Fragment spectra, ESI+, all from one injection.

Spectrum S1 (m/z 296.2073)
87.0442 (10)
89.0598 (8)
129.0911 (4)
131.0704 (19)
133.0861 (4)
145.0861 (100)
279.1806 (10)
Likely formula C13H26O6 ([M+NH4]+, ion C13H30NO6+). Eluted at 5.8 min.
Assigned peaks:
- 279.1806 C13H27O6+
- 145.0861 C7H13O3+
- 131.0704 C6H11O3+
- 89.0598 C4H9O2+
- 87.0442 C4H7O2+

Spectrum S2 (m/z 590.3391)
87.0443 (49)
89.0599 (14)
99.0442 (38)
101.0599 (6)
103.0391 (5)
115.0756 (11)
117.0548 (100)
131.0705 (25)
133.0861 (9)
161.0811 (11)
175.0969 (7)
Likely formula C25H48O14 ([M+NH4]+, ion C25H52NO14+). Eluted at 6.0 min.
Ranked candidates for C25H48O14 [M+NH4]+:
- 0.26 COC(=O)CCOCCOCCOCCOCCOCCOCCOCCOCCOCCOCCC(=O)O
- 0.05 CC(=O)OCCOCCOCCOCCOCCOCCOCCOCCOCCOCCOCCC(=O)O
- 0.03 COC(=O)CCOCCOCCOCCOCCOCCOCCOCCOCCOCCOCC(=O)OC
- 0.66 none of these
Assigned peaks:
- 175.0969 C8H15O4+
- 161.0811 C7H13O4+
- 131.0705 C6H11O3+
- 117.0548 C5H9O3+
- 115.0756 C6H11O2+
- 103.0391 C4H7O3+
- 101.0599 C5H9O2+
- 99.0442 C5H7O2+
- 89.0599 C4H9O2+
- 87.0443 C4H7O2+

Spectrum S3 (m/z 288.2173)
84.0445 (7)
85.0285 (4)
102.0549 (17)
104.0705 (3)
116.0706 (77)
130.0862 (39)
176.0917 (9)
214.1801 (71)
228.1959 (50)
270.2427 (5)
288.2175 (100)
The ion is C15H30NO4+. Eluted at 6.0 min.
Assigned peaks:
- 288.2175 C15H30NO4+ (precursor)
- 228.1959 C13H26NO2+
- 214.1801 C12H24NO2+
- 176.0917 C7H14NO4+
- 130.0862 C6H12NO2+
- 116.0706 C5H10NO2+
- 102.0549 C4H8NO2+
- 85.0285 C4H5O2+
- 84.0445 C4H6NO+

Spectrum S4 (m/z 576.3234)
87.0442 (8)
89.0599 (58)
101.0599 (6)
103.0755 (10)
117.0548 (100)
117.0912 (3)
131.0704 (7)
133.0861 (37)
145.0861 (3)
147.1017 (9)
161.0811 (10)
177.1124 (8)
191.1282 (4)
Likely formula C24H46O14 ([M+NH4]+, ion C24H50NO14+). Eluted at 5.8 min.
Ranked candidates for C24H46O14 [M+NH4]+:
- 0.24 O=C(O)CCOCCOCCOCCOCCOCCOCCOCCOCCOCCOCCC(=O)O
- 0.22 COC(=O)COCCOCCOCCOCCOCCOCCOCCOCCOCCOCC(=O)OC
- 0.54 none of these
Assigned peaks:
- 177.1124 C8H17O4+
- 161.0811 C7H13O4+
- 147.1017 C7H15O3+
- 131.0704 C6H11O3+
- 117.0548 C5H9O3+
- 103.0755 C5H11O2+
- 101.0599 C5H9O2+
- 89.0599 C4H9O2+
- 87.0442 C4H7O2+

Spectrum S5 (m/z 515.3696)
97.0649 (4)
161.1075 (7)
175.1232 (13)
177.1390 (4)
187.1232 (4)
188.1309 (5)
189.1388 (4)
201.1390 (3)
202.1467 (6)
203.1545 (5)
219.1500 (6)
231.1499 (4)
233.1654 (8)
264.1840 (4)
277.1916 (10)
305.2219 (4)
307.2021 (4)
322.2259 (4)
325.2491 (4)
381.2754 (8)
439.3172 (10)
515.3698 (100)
C27H51N2O7+ fits the precursor and fragments; [M+H]+ of C27H50N2O7. Structure not assigned. Eluted at 5.9 min.
Assigned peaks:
- 515.3698 C27H51N2O7+ (precursor)
- 439.3172 C24H43N2O5+
- 381.2754 C21H37N2O4+
- 325.2491 C18H33N2O3+
- 322.2259 C18H30N2O3+•
- 277.1916 C16H25N2O2+
- 264.1840 C15H24N2O2+•
- 233.1654 C14H21N2O+
- 231.1499 C14H19N2O+
- 219.1500 C13H19N2O+
- 203.1545 C13H19N2+
- 202.1467 C13H18N2+•
- 201.1390 C13H17N2+
- 189.1388 C12H17N2+
- 188.1309 C12H16N2+•
- 187.1232 C12H15N2+
- 177.1390 C11H17N2+
- 175.1232 C11H15N2+
- 161.1075 C10H13N2+
- 97.0649 C6H9O+

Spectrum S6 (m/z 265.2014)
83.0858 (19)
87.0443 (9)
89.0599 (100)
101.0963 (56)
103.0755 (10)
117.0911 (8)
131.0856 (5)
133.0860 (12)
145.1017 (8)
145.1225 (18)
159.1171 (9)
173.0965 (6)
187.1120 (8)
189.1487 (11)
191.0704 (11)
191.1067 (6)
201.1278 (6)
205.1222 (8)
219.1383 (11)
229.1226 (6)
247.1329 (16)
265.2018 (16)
Likely formula C13H28O5 ([M+H]+, ion C13H29O5+). Eluted at 6.2 min.
Assigned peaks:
- 265.2018 C13H29O5+ (precursor)
- 189.1487 C10H21O3+
- 145.1225 C8H17O2+
- 145.1017 C11H13+
- 131.0856 C10H11+
- 117.0911 C6H13O2+
- 103.0755 C5H11O2+
- 101.0963 C6H13O+
- 89.0599 C4H9O2+
- 87.0443 C4H7O2+
- 83.0858 C6H11+

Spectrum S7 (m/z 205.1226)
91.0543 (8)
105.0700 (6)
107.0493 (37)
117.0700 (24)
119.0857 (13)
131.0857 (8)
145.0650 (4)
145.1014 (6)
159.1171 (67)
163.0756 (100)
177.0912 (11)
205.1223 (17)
C13H18O3, seen as [M+H-H2O]+; assigned to 2-Hydroxyibuprofen, CC(C(=O)O)c1ccc(CC(C)(C)O)cc1. Class: Phenylpropanoic acids. Eluted at 6.2 min.
Ranked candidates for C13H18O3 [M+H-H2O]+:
- 0.92 2-Hydroxyibuprofen, CC(C(=O)O)c1ccc(CC(C)(C)O)cc1
- 0.03 1-Hydroxyibuprofen, CC(C(=O)O)c1ccc(C(O)C(C)C)cc1
- 0.05 none of these
Assigned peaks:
- 205.1223 C13H17O2+ (precursor)
- 177.0912 C11H13O2+
- 163.0756 C10H11O2+
- 159.1171 C12H15+
- 145.1014 C11H13+
- 145.0650 C10H9O+
- 131.0857 C10H11+
- 119.0857 C9H11+
- 117.0700 C9H9+
- 107.0493 C7H7O+
- 105.0700 C8H9+
- 91.0543 C7H7+ benzyl/tropylium

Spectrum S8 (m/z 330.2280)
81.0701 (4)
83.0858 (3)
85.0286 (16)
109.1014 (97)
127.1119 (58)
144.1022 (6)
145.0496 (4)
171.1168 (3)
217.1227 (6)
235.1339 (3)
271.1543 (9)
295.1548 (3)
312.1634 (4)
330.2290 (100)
The ion is C17H32NO5+. Eluted at 6.0 min.
Assigned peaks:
- 330.2290 C17H32NO5+ (precursor)
- 271.1543 C14H23O5+
- 217.1227 C14H17O2+
- 145.0496 C6H9O4+
- 144.1022 C7H14NO2+
- 127.1119 C8H15O+
- 109.1014 C8H13+
- 85.0286 C4H5O2+
- 81.0701 C6H9+

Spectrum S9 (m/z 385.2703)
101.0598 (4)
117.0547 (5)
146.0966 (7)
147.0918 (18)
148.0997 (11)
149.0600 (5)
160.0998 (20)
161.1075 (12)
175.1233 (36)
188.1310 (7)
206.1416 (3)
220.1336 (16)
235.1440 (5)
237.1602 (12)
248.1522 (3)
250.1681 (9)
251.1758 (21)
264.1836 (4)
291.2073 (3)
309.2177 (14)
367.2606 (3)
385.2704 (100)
Formula only (level 4): C20H36N2O5, [M+H]+. Eluted at 5.8 min.
Assigned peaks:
- 385.2704 C20H37N2O5+ (precursor)
- 367.2606 C20H35N2O4+
- 309.2177 C17H29N2O3+
- 291.2073 C17H27N2O2+
- 264.1836 C15H24N2O2+•
- 251.1758 C14H23N2O2+
- 250.1681 C14H22N2O2+•
- 237.1602 C13H21N2O2+
- 188.1310 C12H16N2+•
- 175.1233 C11H15N2+
- 161.1075 C10H13N2+
- 160.0998 C10H12N2+•
- 149.0600 C9H9O2+
- 148.0997 C9H12N2+•
- 147.0918 C9H11N2+
- 146.0966 C10H12N+
- 117.0547 C5H9O3+
- 101.0598 C5H9O2+

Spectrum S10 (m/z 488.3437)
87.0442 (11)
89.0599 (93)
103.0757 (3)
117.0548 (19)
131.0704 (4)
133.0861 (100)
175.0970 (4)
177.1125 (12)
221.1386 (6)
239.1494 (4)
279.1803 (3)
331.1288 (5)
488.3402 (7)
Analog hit: undecaethylene glycol | OCCOCCOCCOCCOCCOCCOCCOCCOCCOCCOCCO | [M+NH4]+ | delta -31.9898 | -O2. So [M+NH4]+ of C22H46O10. Most simply two oxygens fewer, position undetermined. Treat the relationship as a lead only. Eluted at 5.7 min.
Assigned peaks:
- 488.3402 C22H50NO10+ (precursor)
- 239.1494 C10H23O6+
- 221.1386 C10H21O5+
- 177.1125 C8H17O4+
- 175.0970 C8H15O4+
- 131.0704 C6H11O3+
- 89.0599 C4H9O2+
- 87.0442 C4H7O2+

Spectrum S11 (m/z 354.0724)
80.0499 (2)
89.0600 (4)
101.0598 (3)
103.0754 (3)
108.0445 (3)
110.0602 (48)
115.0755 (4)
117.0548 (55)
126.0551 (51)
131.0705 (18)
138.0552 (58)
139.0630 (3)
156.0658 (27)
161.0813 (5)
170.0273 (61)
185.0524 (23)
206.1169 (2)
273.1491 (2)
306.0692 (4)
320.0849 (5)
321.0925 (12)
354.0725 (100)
C15H13F2N3O3S, [M+H]+: 4'-O-Demethyl pantoprazole sulfide or an isomer (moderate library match). COc1c(CSc2nc3ccc(OC(F)F)cc3[nH]2)[nH]ccc1=O. Eluted at 5.9 min.
Assigned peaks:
- 354.0725 C15H14F2N3O3S+ (precursor)
- 321.0925 C15H13F2N3O3+•
- 320.0849 C15H12F2N3O3+
- 306.0692 C14H10F2N3O3+
- 185.0524 C8H7F2N2O+
- 170.0273 C7H8NO2S+
- 138.0552 C7H8NO2+
- 126.0551 C6H8NO2+
- 110.0602 C6H8NO+
- 108.0445 C6H6NO+

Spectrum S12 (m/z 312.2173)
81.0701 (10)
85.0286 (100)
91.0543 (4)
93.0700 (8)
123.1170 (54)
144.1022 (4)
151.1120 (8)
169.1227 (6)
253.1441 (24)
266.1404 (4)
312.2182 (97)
Level 3: CAR 10:2 | C17H29NO4 | [M+H]+. Eluted at 6.3 min.
Assigned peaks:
- 312.2182 C17H30NO4+ (precursor)
- 253.1441 C14H21O4+
- 169.1227 C10H17O2+
- 151.1120 C10H15O+
- 144.1022 C7H14NO2+
- 123.1170 C9H15+
- 93.0700 C7H9+
- 85.0286 C4H5O2+
- 81.0701 C6H9+

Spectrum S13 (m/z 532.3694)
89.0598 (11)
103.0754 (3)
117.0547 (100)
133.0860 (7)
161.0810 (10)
Likely formula C24H50O11 ([M+NH4]+, ion C24H54NO11+). Eluted at 5.6 min.
Ranked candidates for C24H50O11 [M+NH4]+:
- 0.19 COCCOCCOCCOCCOCCOCCOCCOCCOCCOCCOC(C)C
- 0.81 none of these
Assigned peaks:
- 161.0810 C7H13O4+
- 117.0547 C5H9O3+
- 89.0598 C4H9O2+

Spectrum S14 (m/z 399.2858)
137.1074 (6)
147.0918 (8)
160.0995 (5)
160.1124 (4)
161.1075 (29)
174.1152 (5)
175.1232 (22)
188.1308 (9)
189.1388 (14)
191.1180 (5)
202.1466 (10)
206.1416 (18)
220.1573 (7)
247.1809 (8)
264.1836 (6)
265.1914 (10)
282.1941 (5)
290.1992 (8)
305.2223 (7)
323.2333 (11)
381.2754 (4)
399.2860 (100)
Formula C21H38N2O5 ([M+H]+), rings plus double bonds: 4. No structure assigned. Eluted at 6.3 min.
Assigned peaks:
- 399.2860 C21H39N2O5+ (precursor)
- 381.2754 C21H37N2O4+
- 323.2333 C18H31N2O3+
- 305.2223 C18H29N2O2+
- 282.1941 C15H26N2O3+•
- 265.1914 C15H25N2O2+
- 264.1836 C15H24N2O2+•
- 220.1573 C13H20N2O+•
- 206.1416 C12H18N2O+•
- 202.1466 C13H18N2+•
- 191.1180 C11H15N2O+
- 189.1388 C12H17N2+
- 188.1308 C12H16N2+•
- 175.1232 C11H15N2+
- 174.1152 C11H14N2+•
- 161.1075 C10H13N2+
- 160.1124 C11H14N+
- 160.0995 C10H12N2+•
- 147.0918 C9H11N2+
- 137.1074 C8H13N2+

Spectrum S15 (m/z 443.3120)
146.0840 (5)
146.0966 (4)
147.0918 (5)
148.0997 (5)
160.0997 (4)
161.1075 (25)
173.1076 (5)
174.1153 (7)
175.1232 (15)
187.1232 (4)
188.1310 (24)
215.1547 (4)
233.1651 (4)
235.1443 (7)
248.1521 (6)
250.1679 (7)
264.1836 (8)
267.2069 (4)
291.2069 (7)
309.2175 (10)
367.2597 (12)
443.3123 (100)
Level 4: C23H42N2O6 | [M+H]+. Eluted at 6.4 min.
Assigned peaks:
- 443.3123 C23H43N2O6+ (precursor)
- 367.2597 C20H35N2O4+
- 309.2175 C17H29N2O3+
- 267.2069 C15H27N2O2+
- 264.1836 C15H24N2O2+•
- 250.1679 C14H22N2O2+•
- 235.1443 C13H19N2O2+
- 233.1651 C14H21N2O+
- 215.1547 C14H19N2+
- 188.1310 C12H16N2+•
- 187.1232 C12H15N2+
- 175.1232 C11H15N2+
- 174.1153 C11H14N2+•
- 173.1076 C11H13N2+
- 161.1075 C10H13N2+
- 160.0997 C10H12N2+•
- 148.0997 C9H12N2+•
- 147.0918 C9H11N2+
- 146.0966 C10H12N+
- 146.0840 C9H10N2+•

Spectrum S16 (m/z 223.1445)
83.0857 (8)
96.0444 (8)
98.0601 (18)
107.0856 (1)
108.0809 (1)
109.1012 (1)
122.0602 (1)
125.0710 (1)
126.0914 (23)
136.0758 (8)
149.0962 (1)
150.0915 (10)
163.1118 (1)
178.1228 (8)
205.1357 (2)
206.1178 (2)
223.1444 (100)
The ion is C12H19N2O2+. Eluted at 5.9 min.
Assigned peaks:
- 223.1444 C12H19N2O2+ (precursor)
- 206.1178 C12H16NO2+
- 178.1228 C11H16NO+
- 150.0915 C9H12NO+
- 136.0758 C8H10NO+
- 126.0914 C7H12NO+
- 125.0710 C6H9N2O+
- 122.0602 C7H8NO+
- 109.1012 C8H13+
- 108.0809 C7H10N+
- 98.0601 C5H8NO+
- 96.0444 C5H6NO+
- 83.0857 C6H11+

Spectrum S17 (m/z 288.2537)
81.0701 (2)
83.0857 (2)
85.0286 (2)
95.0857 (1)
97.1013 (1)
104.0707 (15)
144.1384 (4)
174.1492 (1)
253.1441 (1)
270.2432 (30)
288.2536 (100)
Likely formula C16H33NO3 ([M+H]+, ion C16H34NO3+). Eluted at 5.8 min.
Ranked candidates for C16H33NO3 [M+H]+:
- 0.30 carboxymethyl-(2-hydroxydodecyl)-dimethylazanium, CCCCCCCCCCC(O)C[N+](C)(C)CC(=O)[O-]
- 0.70 none of these
Assigned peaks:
- 288.2536 C16H34NO3+ (precursor)
- 270.2432 C16H32NO2+
- 174.1492 C9H20NO2+
- 144.1384 C8H18NO+
- 104.0707 C4H10NO2+
- 97.1013 C7H13+
- 85.0286 C4H5O2+
- 83.0857 C6H11+
- 81.0701 C6H9+

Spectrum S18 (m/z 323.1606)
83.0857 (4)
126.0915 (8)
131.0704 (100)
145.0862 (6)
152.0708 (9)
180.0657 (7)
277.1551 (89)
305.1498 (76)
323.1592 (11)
Likely formula C16H22N2O5 ([M+H]+, ion C16H23N2O5+). Eluted at 6.1 min.
Assigned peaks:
- 323.1592 C16H23N2O5+ (precursor)
- 305.1498 C16H21N2O4+
- 277.1551 C15H21N2O3+
- 180.0657 C9H10NO3+
- 152.0708 C8H10NO2+
- 145.0862 C7H13O3+
- 131.0704 C6H11O3+
- 126.0915 C7H12NO+
- 83.0857 C6H11+

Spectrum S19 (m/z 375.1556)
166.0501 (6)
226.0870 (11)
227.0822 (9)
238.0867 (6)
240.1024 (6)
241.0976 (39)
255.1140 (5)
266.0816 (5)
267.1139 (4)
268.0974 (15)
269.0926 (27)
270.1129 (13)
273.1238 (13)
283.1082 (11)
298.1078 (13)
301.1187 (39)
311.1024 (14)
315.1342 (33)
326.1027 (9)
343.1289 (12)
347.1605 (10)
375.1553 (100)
Likely formula C19H22N2O6 ([M+H]+, ion C19H23N2O6+). Eluted at 6.2 min.
Assigned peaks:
- 375.1553 C19H23N2O6+ (precursor)
- 347.1605 C18H23N2O5+
- 343.1289 C18H19N2O5+
- 326.1027 C18H16NO5+
- 315.1342 C17H19N2O4+
- 311.1024 C17H15N2O4+
- 301.1187 C16H17N2O4+
- 298.1078 C17H16NO4+
- 283.1082 C16H15N2O3+
- 273.1238 C15H17N2O3+
- 270.1129 C16H16NO3+
- 269.0926 C15H13N2O3+
- 268.0974 C16H14NO3+
- 267.1139 C16H15N2O2+
- 266.0816 C16H12NO3+
- 255.1140 C15H15N2O2+
- 241.0976 C14H13N2O2+
- 240.1024 C15H14NO2+
- 238.0867 C15H12NO2+
- 227.0822 C13H11N2O2+
- 226.0870 C14H12NO2+
- 166.0501 C8H8NO3+

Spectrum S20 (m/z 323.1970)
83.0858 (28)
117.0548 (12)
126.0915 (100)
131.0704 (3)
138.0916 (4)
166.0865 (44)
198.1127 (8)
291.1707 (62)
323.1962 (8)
The ion is C17H27N2O4+. Eluted at 6.2 min.
Assigned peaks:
- 323.1962 C17H27N2O4+ (precursor)
- 291.1707 C16H23N2O3+
- 198.1127 C10H16NO3+
- 166.0865 C9H12NO2+
- 138.0916 C8H12NO+
- 126.0915 C7H12NO+
- 117.0548 C5H9O3+
- 83.0858 C6H11+

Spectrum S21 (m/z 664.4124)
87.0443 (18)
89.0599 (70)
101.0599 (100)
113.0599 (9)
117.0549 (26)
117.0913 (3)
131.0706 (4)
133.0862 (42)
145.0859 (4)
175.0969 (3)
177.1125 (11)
Likely formula C29H58O15 ([M+NH4]+, ion C29H62NO15+). Eluted at 5.9 min.
Ranked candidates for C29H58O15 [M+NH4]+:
- 0.43 CCOC(=O)CCOCCOCCOCCOCCOCCOCCOCCOCCOCCOCCOCCOCCO
- 0.05 OCCOCCOCCOCCOCCOCCOCCOCCOCCOCCOCCOCCOCCOCC1CO1
- 0.05 CC1(C)OCC(COCOCCOCCOCCOCCOCCOCCOCCOCCOCCOCCOCCO)O1
- 0.47 none of these
Assigned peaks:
- 177.1125 C8H17O4+
- 117.0549 C5H9O3+
- 113.0599 C6H9O2+
- 101.0599 C5H9O2+
- 89.0599 C4H9O2+
- 87.0443 C4H7O2+

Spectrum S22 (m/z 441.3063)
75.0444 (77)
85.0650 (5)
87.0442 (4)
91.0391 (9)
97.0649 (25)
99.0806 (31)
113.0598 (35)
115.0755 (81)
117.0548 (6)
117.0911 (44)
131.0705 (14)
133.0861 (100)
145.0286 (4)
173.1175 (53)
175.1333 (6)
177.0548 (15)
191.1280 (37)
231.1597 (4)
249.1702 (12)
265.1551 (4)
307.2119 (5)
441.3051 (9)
Likely formula C21H44O9 ([M+H]+, ion C21H45O9+). Eluted at 5.8 min.
Assigned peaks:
- 441.3051 C21H45O9+ (precursor)
- 307.2119 C15H31O6+
- 249.1702 C12H25O5+
- 191.1280 C9H19O4+
- 177.0548 C10H9O3+
- 175.1333 C9H19O3+
- 173.1175 C9H17O3+
- 145.0286 C9H5O2+
- 131.0705 C6H11O3+
- 117.0911 C6H13O2+
- 117.0548 C5H9O3+
- 115.0755 C6H11O2+
- 113.0598 C6H9O2+
- 99.0806 C6H11O+
- 97.0649 C6H9O+
- 91.0391 C3H7O3+
- 85.0650 C5H9O+
- 75.0444 C3H7O2+

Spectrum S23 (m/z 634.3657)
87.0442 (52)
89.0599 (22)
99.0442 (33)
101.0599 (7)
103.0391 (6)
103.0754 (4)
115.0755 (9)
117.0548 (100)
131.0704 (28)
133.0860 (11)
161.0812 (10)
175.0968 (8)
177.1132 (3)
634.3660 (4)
Likely formula C27H52O15 ([M+NH4]+, ion C27H56NO15+). Class: Carboxylic acids and derivatives. Eluted at 6.2 min.
Ranked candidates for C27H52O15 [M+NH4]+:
- 0.23 COC(=O)CCOCCOCCOCCOCCOCCOCCOCCOCCOCCOCCOCCC(=O)O
- 0.20 COC(=O)CCOCCOCCOCCOCCOCCOCCOCCOCCOCCOCCOCC(=O)OC
- 0.06 CC(=O)OCCOCCOCCOCCOCCOCCOCCOCCOCCOCCOCCOCCC(=O)O
- 0.51 none of these
Assigned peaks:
- 634.3660 C27H56NO15+ (precursor)
- 175.0968 C8H15O4+
- 161.0812 C7H13O4+
- 131.0704 C6H11O3+
- 117.0548 C5H9O3+
- 115.0755 C6H11O2+
- 103.0754 C5H11O2+
- 103.0391 C4H7O3+
- 101.0599 C5H9O2+
- 99.0442 C5H7O2+
- 89.0599 C4H9O2+
- 87.0442 C4H7O2+

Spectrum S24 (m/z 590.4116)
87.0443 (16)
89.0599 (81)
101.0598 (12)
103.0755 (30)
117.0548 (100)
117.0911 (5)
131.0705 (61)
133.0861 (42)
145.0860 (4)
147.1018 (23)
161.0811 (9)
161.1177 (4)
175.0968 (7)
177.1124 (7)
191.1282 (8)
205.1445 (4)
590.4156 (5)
Likely formula C27H56O12 ([M+NH4]+, ion C27H60NO12+). Class: Organooxygen compounds. Eluted at 6.2 min.
Assigned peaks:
- 590.4156 C27H60NO12+ (precursor)
- 191.1282 C9H19O4+
- 177.1124 C8H17O4+
- 175.0968 C8H15O4+
- 161.0811 C7H13O4+
- 147.1018 C7H15O3+
- 131.0705 C6H11O3+
- 117.0911 C6H13O2+
- 117.0548 C5H9O3+
- 103.0755 C5H11O2+
- 101.0598 C5H9O2+
- 89.0599 C4H9O2+
- 87.0443 C4H7O2+

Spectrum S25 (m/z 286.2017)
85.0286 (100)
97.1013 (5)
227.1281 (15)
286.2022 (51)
The ion is C15H28NO4+. Class: Fatty Acyls. Eluted at 5.7 min.
Assigned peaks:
- 286.2022 C15H28NO4+ (precursor)
- 227.1281 C12H19O4+
- 97.1013 C7H13+
- 85.0286 C4H5O2+

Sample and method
Source given for the study: environmental samples
Instrument: Q Exactive
Material: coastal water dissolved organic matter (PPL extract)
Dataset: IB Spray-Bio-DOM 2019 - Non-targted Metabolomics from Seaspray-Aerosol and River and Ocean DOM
